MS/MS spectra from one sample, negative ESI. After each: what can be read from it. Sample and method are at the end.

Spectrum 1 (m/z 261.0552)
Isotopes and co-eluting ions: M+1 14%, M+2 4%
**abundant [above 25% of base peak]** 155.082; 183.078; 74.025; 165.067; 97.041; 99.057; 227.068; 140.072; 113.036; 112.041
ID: Ion C9H13N2O5S-, likely [M-H]- of C9H14N2O5S; structure open. Likely class: Carboxylic acids and derivatives. Confidence 0.98. Observed at 288 s. CE 77.
Chance of each structure for C9H14N2O5S [M-H]-: O=CCCC(=O)NC(CS)C(=O)NCC(=O)O (in silico), p=18%; other, p=82%
Peaks: m/z 74.025 C2H4NO2-; m/z 97.041 C4H5N2O-; m/z 99.057 C4H7N2O-; m/z 112.041 C5H6NO2-; m/z 113.036 C4H5N2O2-; m/z 140.072 C7H10NO2-; m/z 155.082 C7H11N2O2-; m/z 165.067 C8H9N2O2- (CH4O3S lost); m/z 183.078 C8H11N2O3- (CH2O2S lost); m/z 227.068 C9H11N2O5- (H2S lost)

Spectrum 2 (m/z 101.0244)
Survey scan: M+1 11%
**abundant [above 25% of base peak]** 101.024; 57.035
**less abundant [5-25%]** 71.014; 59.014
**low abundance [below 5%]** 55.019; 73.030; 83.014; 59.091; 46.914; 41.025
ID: Ion formula C4H5O3-; adduct and structure open. May be an in-source fragment. Confidence 1.00. Observed at 287 s. CE 77.
Peaks: m/z 55.019 C3H3O- (CH2O2 lost); m/z 57.035 C3H5O- (CO2 lost); m/z 59.014 C2H3O2- (C2H2O lost); m/z 71.014 C3H3O2- (CH2O lost); m/z 73.030 C3H5O2- (CO lost); m/z 83.014 C4H3O2- (H2O lost); m/z 101.024 precursor

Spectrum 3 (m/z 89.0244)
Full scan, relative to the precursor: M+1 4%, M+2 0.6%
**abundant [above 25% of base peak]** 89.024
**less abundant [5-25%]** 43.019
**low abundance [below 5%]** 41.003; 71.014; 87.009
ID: Ion formula C3H5O3-; adduct and structure open. May be an in-source fragment. Confidence 1.00. Observed at 290 s. CE 77.
Peaks: m/z 41.003 C2HO- (CH4O2 lost); m/z 43.019 C2H3O- (CH2O2 lost); m/z 71.014 C3H3O2- (H2O lost); m/z 89.024 precursor

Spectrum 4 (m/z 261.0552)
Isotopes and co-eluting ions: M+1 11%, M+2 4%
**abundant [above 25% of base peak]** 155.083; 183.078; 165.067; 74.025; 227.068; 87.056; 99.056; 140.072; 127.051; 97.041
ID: Ion C9H13N2O5S-, likely [M-H]- of C9H14N2O5S; structure open. Confidence 0.99. Observed at 293 s. CE 77.
Chance of each structure for C9H14N2O5S [M-H]-: O=CCCC(=O)NC(CS)C(=O)NCC(=O)O (in silico), p=18%; other, p=82%
Peaks: m/z 74.025 C2H4NO2-; m/z 87.056 C3H7N2O-; m/z 97.041 C4H5N2O-; m/z 99.056 C4H7N2O-; m/z 127.051 C5H7N2O2-; m/z 140.072 C7H10NO2-; m/z 155.083 C7H11N2O2-; m/z 165.067 C8H9N2O2- (CH4O3S lost); m/z 183.078 C8H11N2O3- (CH2O2S lost); m/z 227.068 C9H11N2O5- (H2S lost)

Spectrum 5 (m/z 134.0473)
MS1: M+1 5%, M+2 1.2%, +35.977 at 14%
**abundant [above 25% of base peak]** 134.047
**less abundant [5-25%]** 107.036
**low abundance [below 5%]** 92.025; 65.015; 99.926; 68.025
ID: Ion formula C5H4N5-; adduct and structure open. Confidence 1.00. Observed at 287 s. CE 77.
Peaks: m/z 65.015 C3HN2- (C2H3N3 lost); m/z 92.025 C4H2N3- (CH2N2 lost); m/z 107.036 C4H3N4- (HCN lost); m/z 134.047 precursor

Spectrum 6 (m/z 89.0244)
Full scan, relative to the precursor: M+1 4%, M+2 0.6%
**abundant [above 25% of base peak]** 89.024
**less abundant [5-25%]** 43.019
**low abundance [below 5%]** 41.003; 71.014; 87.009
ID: Ion formula C3H5O3-; adduct and structure open. May be an in-source fragment. Confidence 1.00. Observed at 286 s. CE 77.
Peaks: m/z 41.003 C2HO- (CH4O2 lost); m/z 43.019 C2H3O- (CH2O2 lost); m/z 71.014 C3H3O2- (H2O lost); m/z 89.024 precursor

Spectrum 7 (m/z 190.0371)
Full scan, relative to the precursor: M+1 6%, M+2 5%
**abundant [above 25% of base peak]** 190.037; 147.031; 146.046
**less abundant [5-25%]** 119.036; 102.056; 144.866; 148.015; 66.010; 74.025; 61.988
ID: Ion C7H4N5O2-, likely [M-H]- of C7H5N5O2; structure open. Confidence 0.98. Observed at 286 s. CE 77.
Chance of each structure for C7H5N5O2 [M-H]-: 7-amino-8H-pyrazino[2,3-e][1,3]diazepine-5,9-dione, Nc1nc(=O)c2nccnc2c(=O)[nH]1, p=18%; 2-amino-4-oxo-1H-pteridine-6-carbaldehyde, Nc1nc(=O)c2nc(C=O)cnc2[nH]1, p=17%; ADG, NC(=O)C1=C2C(=O)N=C(N)N=C2N=C1, p=6%; 2-amino-7-methylpteridine-4,6-dione, CC1=NC2=NC(N)=NC(=O)C2=NC1=O, p=5%; 3,4-dihydro-1H-imidazo[1,2-a]purine-2,9-dione, O=c1[nH]c2[nH]c3nccn3c(=O)c2[nH]1, p=4%; other, p=50%
Peaks: m/z 119.036 C5H3N4- (C2HNO2 lost); m/z 190.037 precursor

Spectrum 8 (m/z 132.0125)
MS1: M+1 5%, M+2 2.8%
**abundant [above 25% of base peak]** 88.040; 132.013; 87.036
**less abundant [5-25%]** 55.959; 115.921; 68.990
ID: Ion formula C4H6NO2S-; adduct and structure open. Confidence 0.94. Observed at 294 s. CE 77.
Peaks: m/z 88.040 C3H6NO2- (CS lost); m/z 132.013 precursor

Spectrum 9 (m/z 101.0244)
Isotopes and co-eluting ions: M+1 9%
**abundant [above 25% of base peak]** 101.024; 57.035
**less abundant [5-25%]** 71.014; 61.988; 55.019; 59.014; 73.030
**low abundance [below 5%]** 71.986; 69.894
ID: Ion formula C4H5O3-; adduct and structure open. Confidence 1.00. Observed at 292 s. CE 77.
Peaks: m/z 55.019 C3H3O- (CH2O2 lost); m/z 57.035 C3H5O- (CO2 lost); m/z 59.014 C2H3O2- (C2H2O lost); m/z 71.014 C3H3O2- (CH2O lost); m/z 73.030 C3H5O2- (CO lost); m/z 101.024 precursor

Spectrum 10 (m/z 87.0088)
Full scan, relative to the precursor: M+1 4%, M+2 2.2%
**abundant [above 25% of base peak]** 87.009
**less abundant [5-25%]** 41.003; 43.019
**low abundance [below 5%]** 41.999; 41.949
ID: Ion formula C3H3O3-; adduct and structure open. Confidence 1.00. Observed at 290 s. CE 77.
Peaks: m/z 41.003 C2HO- (CH2O2 lost); m/z 43.019 C2H3O- (CO2 lost); m/z 87.009 precursor

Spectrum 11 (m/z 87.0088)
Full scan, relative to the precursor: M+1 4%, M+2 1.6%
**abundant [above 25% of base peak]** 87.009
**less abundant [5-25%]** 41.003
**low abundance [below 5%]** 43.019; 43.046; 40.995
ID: Ion formula C3H3O3-; adduct and structure open. Confidence 1.00. Observed at 285 s. CE 77.
Peaks: m/z 41.003 C2HO- (CH2O2 lost); m/z 43.019 C2H3O- (CO2 lost); m/z 87.009 precursor

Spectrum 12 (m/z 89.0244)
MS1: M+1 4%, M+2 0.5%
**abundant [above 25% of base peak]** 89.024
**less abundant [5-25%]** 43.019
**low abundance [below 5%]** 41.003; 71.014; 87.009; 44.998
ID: Ion formula C3H5O3-; adduct and structure open. May be an in-source fragment. Confidence 1.00. Observed at 295 s. CE 77.
Peaks: m/z 41.003 C2HO- (CH4O2 lost); m/z 43.019 C2H3O- (CH2O2 lost); m/z 71.014 C3H3O2- (H2O lost); m/z 89.024 precursor

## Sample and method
Species: Mus musculus
Instrument: Thermo orbitrap exploris 240
Study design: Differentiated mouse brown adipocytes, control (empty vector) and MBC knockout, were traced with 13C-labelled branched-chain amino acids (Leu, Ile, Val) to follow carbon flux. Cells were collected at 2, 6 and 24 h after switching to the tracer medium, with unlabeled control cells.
Time: 6 h
Genotype: control (empty vector)
Material: differentiated brown adipocytes
Treatment: 13C-labelled BCAA (Leu, Ile, Val) tracer
Sample: Cell
Data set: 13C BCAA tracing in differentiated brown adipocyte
